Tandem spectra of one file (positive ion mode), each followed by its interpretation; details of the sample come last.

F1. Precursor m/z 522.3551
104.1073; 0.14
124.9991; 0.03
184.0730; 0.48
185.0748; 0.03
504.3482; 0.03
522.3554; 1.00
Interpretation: [M+H]+ of LPC 18:1, C26H52NO7P (rule-based lipid annotation). It comes off at 279 s.
Peaks: m/z 104.1073 C5H14NO+ | m/z 124.9991 C2H6O4P+ | m/z 184.0730 C5H15NO4P+ | m/z 504.3482 C26H51NO6P+ loss of H2O | m/z 522.3554 C26H53NO7P+ precursor

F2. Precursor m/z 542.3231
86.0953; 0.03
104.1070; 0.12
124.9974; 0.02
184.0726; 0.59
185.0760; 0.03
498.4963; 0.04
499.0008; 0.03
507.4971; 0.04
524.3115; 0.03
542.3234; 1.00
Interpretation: LPC 20:5, C28H48NO7P, [M+H]+; lysophosphatidylcholine by its class-specific fragments. Double-bond position and branching are not determined. It comes off at 228 s.
Peaks: m/z 86.0953 C5H12N+ | m/z 104.1070 C5H14NO+ | m/z 184.0726 C5H15NO4P+ | m/z 524.3115 C28H47NO6P+ loss of H2O | m/z 542.3234 C28H49NO7P+ precursor

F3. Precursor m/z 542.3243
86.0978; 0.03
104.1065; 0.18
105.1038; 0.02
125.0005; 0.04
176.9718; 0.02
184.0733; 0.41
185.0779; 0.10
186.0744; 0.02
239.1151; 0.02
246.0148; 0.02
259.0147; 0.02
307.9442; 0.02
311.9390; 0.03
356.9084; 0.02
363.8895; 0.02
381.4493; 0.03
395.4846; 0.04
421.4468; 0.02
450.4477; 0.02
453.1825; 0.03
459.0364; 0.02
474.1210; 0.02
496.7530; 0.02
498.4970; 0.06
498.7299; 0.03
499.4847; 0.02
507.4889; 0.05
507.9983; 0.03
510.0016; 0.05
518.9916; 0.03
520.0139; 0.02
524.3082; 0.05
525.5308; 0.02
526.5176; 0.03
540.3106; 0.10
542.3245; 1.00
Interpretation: Lipid: LPC 20:5 (C28H48NO7P, [M+H]+). It comes off at 230 s.
Peaks: m/z 86.0978 C5H12N+ | m/z 104.1065 C5H14NO+ | m/z 125.0005 C2H6O4P+ | m/z 184.0733 C5H15NO4P+ | m/z 246.0148 C8H9NO6P+ | m/z 259.0147 C13H8O4P+ | m/z 542.3245 C28H49NO7P+ precursor

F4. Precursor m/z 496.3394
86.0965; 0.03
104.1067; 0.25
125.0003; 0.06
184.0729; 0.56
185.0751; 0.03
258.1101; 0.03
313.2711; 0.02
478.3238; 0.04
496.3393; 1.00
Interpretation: [M+H]+ of LPC 16:0, C24H50NO7P (rule-based lipid annotation). It comes off at 279 s.
Peaks: m/z 86.0965 C5H12N+ | m/z 104.1067 C5H14NO+ | m/z 125.0003 C2H6O4P+ | m/z 184.0729 C5H15NO4P+ | m/z 258.1101 C8H21NO6P+ | m/z 313.2711 C19H37O3+ | m/z 496.3393 C24H51NO7P+ precursor

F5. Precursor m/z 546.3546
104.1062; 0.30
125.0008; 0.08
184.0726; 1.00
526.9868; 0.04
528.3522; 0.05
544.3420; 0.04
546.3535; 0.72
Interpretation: Level 3: LPC 20:3 | C28H52NO7P | [M+H]+. It comes off at 269 s.
Peaks: m/z 104.1062 C5H14NO+ | m/z 125.0008 C2H6O4P+ | m/z 184.0726 C5H15NO4P+ | m/z 546.3535 C28H53NO7P+ precursor

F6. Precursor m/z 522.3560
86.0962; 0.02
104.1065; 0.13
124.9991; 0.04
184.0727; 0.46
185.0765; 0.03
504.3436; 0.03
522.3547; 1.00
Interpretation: lysophosphatidylcholine; LPC 18:1; C26H52NO7P; [M+H]+. It comes off at 281 s.
Peaks: m/z 86.0962 C5H12N+ | m/z 104.1065 C5H14NO+ | m/z 124.9991 C2H6O4P+ | m/z 184.0727 C5H15NO4P+ | m/z 504.3436 C26H51NO6P+ loss of H2O | m/z 522.3547 C26H53NO7P+ precursor

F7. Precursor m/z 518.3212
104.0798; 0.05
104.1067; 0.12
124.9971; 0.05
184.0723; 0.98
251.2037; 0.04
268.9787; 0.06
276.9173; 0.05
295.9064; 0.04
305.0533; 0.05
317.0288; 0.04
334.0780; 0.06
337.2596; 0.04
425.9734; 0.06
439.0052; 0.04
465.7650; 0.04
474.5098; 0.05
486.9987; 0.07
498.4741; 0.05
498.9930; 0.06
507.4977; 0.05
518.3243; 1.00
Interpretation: [M+H]+ of LPC 18:3, C26H48NO7P (rule-based lipid annotation). It comes off at 228 s.
Peaks: m/z 104.1067 C5H14NO+ | m/z 184.0723 C5H15NO4P+ | m/z 518.3243 C26H49NO7P+ precursor

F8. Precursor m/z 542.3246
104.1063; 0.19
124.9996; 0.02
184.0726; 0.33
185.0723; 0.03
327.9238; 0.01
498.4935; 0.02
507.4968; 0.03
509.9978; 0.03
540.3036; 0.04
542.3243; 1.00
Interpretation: Lipid: LPC 20:5 (C28H48NO7P, [M+H]+). It comes off at 229 s.
Peaks: m/z 104.1063 C5H14NO+ | m/z 124.9996 C2H6O4P+ | m/z 184.0726 C5H15NO4P+ | m/z 542.3243 C28H49NO7P+ precursor

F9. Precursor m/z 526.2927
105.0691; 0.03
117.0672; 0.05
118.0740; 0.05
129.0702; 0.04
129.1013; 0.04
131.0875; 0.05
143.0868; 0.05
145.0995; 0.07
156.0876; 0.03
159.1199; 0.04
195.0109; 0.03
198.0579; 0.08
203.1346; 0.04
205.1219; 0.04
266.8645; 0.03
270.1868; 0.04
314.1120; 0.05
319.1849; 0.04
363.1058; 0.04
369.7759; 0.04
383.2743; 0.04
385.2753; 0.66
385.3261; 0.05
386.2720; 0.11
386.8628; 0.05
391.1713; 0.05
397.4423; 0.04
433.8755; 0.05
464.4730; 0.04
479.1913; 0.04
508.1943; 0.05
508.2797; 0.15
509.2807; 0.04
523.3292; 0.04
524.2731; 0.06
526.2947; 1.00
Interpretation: Level 3: LPE 22:6 | C27H44NO7P | [M+H]+. It comes off at 246 s.
Peaks: m/z 105.0691 C8H9+ | m/z 129.0702 C10H9+ | m/z 143.0868 C11H11+ | m/z 205.1219 C13H17O2+ | m/z 270.1868 C18H24NO+ | m/z 385.2753 C25H37O3+ | m/z 386.2720 C24H36NO3+ | m/z 508.2797 C27H43NO6P+ loss of H2O | m/z 526.2947 C27H45NO7P+ precursor

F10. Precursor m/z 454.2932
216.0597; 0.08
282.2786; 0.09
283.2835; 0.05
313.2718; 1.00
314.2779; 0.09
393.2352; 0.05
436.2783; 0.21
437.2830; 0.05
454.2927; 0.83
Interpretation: [M+H]+ of LPE 16:0, C21H44NO7P (rule-based lipid annotation). It comes off at 262 s.
Peaks: m/z 282.2786 C18H36NO+ | m/z 313.2718 C19H37O3+ | m/z 454.2927 C21H45NO7P+ precursor

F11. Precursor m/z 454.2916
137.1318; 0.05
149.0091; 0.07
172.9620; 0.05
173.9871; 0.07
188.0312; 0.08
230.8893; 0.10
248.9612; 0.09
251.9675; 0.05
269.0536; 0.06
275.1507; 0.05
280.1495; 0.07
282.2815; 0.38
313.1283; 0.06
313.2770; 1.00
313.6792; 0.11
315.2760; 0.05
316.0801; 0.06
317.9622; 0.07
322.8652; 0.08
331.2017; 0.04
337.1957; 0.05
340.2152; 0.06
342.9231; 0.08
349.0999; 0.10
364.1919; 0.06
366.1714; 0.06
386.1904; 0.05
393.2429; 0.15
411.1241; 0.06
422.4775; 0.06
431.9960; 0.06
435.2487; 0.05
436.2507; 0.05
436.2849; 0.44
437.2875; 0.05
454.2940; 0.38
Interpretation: lysophosphatidylethanolamine; LPE 16:0; C21H44NO7P; [M+H]+. It comes off at 260 s.
Peaks: m/z 137.1318 C10H17+ | m/z 188.0312 C3H11NO6P+ | m/z 282.2815 C18H36NO+ | m/z 393.2429 C19H38O6P+ loss of C2H7NO | m/z 436.2849 C21H43NO6P+ loss of H2O | m/z 454.2940 C21H45NO7P+ precursor

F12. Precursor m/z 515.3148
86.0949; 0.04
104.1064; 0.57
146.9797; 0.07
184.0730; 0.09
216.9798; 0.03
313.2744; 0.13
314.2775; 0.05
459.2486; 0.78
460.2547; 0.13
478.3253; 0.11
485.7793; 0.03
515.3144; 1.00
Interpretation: Ion formula C26H47N2O6S+; adduct and structure open. Another ion of the same compound would help confirm this. It comes off at 267 s.
Peaks: m/z 104.1064 C5H14NO+ | m/z 216.9798 C7H5O6S+ | m/z 313.2744 C19H37O3+ | m/z 459.2486 C22H39N2O6S+ loss of C4H8 | m/z 515.3144 C26H47N2O6S+ precursor

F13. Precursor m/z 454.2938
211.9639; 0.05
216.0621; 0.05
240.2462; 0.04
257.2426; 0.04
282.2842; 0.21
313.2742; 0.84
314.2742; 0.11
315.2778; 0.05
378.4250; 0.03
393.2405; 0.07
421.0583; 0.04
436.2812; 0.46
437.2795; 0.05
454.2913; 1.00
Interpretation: lysophosphatidylethanolamine; LPE 16:0; C21H44NO7P; [M+H]+. It comes off at 263 s.
Peaks: m/z 216.0621 C5H15NO6P+ | m/z 313.2742 C19H37O3+ | m/z 393.2405 C19H38O6P+ loss of C2H7NO | m/z 436.2812 C21H43NO6P+ loss of H2O | m/z 454.2913 C21H45NO7P+ precursor

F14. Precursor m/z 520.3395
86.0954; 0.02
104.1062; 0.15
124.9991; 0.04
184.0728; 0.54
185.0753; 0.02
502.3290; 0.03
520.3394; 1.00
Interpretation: Fragments are those of a lysophosphatidylcholine. Mass fits LPC 18:2, C26H50NO7P, as [M+H]+. Double-bond position and branching are not determined. It comes off at 248 s.
Peaks: m/z 86.0954 C5H12N+ | m/z 104.1062 C5H14NO+ | m/z 124.9991 C2H6O4P+ | m/z 184.0728 C5H15NO4P+ | m/z 502.3290 C26H49NO6P+ loss of H2O | m/z 520.3394 C26H51NO7P+ precursor

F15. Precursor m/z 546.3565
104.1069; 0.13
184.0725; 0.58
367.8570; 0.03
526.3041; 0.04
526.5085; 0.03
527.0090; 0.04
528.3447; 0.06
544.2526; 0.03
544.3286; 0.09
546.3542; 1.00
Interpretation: Fragments are those of a lysophosphatidylcholine. Mass fits LPC 20:3, C28H52NO7P, as [M+H]+. It comes off at 270 s.
Peaks: m/z 104.1069 C5H14NO+ | m/z 184.0725 C5H15NO4P+ | m/z 528.3447 C28H51NO6P+ loss of H2O | m/z 546.3542 C28H53NO7P+ precursor

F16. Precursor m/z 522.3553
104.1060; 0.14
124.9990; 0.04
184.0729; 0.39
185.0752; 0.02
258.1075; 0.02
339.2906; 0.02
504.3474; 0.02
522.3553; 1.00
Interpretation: Lipid: LPC 18:1 (C26H52NO7P, [M+H]+). It comes off at 282 s.
Peaks: m/z 104.1060 C5H14NO+ | m/z 124.9990 C2H6O4P+ | m/z 184.0729 C5H15NO4P+ | m/z 339.2906 C21H39O3+ | m/z 504.3474 C26H51NO6P+ loss of H2O | m/z 522.3553 C26H53NO7P+ precursor

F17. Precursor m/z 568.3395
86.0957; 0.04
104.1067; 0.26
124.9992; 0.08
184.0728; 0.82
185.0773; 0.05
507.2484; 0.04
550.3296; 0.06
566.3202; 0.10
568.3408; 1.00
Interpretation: Level 3: LPC 22:6 | C30H50NO7P | [M+H]+. It comes off at 249 s.
Peaks: m/z 86.0957 C5H12N+ | m/z 104.1067 C5H14NO+ | m/z 124.9992 C2H6O4P+ | m/z 184.0728 C5H15NO4P+ | m/z 550.3296 C30H49NO6P+ loss of H2O | m/z 568.3408 C30H51NO7P+ precursor

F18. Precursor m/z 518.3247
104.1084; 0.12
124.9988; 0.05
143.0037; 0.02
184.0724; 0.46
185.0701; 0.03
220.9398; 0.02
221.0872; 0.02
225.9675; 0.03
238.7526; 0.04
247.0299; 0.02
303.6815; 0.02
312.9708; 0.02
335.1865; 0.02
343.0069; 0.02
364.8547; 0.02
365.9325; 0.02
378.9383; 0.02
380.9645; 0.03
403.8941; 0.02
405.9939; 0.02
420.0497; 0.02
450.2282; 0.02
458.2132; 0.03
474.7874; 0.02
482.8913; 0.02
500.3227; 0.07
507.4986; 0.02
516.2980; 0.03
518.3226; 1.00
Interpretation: Fragments are those of a lysophosphatidylcholine. Mass fits LPC 18:3, C26H48NO7P, as [M+H]+. It comes off at 226 s.
Peaks: m/z 124.9988 C2H6O4P+ | m/z 184.0724 C5H15NO4P+ | m/z 518.3226 C26H49NO7P+ precursor

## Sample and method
Source: Mus musculus
Acquired on: Bruker impact HD (Q-TOF)
Preparation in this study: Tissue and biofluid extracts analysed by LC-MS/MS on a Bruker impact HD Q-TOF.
Time: embryonic day 17.5
Study: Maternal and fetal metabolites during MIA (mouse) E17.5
Tags: Microbiome, pregnancy, fetomaternal
MassIVE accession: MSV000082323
